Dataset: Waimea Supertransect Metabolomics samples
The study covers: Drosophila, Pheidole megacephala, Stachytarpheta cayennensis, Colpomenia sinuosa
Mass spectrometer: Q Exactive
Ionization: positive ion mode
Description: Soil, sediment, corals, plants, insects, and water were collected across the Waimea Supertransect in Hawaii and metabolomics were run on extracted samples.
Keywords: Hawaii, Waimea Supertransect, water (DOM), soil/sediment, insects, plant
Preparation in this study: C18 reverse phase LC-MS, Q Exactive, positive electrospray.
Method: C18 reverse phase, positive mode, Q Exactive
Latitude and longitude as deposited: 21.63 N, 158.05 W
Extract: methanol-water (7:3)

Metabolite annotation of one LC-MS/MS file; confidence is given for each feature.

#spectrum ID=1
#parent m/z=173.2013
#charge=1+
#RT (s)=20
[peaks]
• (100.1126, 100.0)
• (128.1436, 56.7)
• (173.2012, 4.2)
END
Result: Ion C10H25N2+, likely [M+H]+ of C10H24N2; structure open. Likely class: Organonitrogen compounds. (p = 0.99).
Peak formulas, by exact mass: 173.2012 C10H25N2+ precursor | 128.1436 C8H18N+ loss of C2H7N | 100.1126 C6H14N+ loss of C4H11N
Chance of each structure for C10H24N2 [M+H]+: decan-2-ylhydrazine, CCCCCCCCC(C)NN, p=13% | other, p=87%

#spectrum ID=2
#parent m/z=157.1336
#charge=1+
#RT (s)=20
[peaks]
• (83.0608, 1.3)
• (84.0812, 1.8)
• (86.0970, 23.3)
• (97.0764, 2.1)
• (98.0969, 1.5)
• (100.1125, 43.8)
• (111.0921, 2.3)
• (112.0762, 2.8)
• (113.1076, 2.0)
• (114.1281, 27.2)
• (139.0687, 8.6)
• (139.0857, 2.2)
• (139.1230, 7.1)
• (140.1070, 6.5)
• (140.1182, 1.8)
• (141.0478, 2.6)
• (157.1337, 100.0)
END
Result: Ion C8H17N2O+, likely [M+H]+ of C8H16N2O; structure open. (p = 0.73).
Peak formulas, by exact mass: 157.1337 C8H17N2O+ precursor | 140.1070 C8H14NO+ loss of NH3 | 139.1230 C8H15N2+ loss of H2O | 114.1281 C7H16N+ loss of HNCO | 113.1076 C6H13N2+ loss of C2H4O | 112.0762 C6H10NO+ loss of C2H7N | 111.0921 C6H11N2+ loss of C2H6O | 100.1125 C6H14N+ loss of C2H3NO | 97.0764 C5H9N2+ loss of C3H8O | 86.0970 C5H12N+ loss of C3H5NO | 84.0812 C5H10N+ loss of C3H7NO

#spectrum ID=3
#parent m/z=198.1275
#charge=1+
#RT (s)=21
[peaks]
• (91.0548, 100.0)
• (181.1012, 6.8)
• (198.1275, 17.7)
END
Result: Ion formula C14H16N+; adduct and structure open. (p = 1.00).
Peak formulas, by exact mass: 198.1275 C14H16N+ precursor | 181.1012 C14H13+ loss of NH3 | 91.0548 C7H7+

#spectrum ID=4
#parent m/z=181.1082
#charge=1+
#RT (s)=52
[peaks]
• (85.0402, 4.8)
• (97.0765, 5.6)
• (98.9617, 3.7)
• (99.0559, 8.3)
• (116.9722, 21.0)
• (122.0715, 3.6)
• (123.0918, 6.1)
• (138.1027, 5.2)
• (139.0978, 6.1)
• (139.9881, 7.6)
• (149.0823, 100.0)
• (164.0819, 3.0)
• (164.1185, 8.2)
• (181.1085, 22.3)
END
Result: Best ion formula, uncertain: C8H13N4O+. (p = 0.78).
Peak formulas, by exact mass: 181.1085 C8H13N4O+ precursor | 149.0823 C7H9N4+ loss of CH4O | 139.0978 C6H11N4+ loss of C2H2O | 138.1027 C7H12N3+ loss of HNCO | 123.0918 C7H11N2+ loss of CH2N2O | 99.0559 C4H7N2O+ loss of C4H6N2 | 97.0765 C5H9N2+ loss of C3H4N2O | 85.0402 C3H5N2O+ loss of C5H8N2
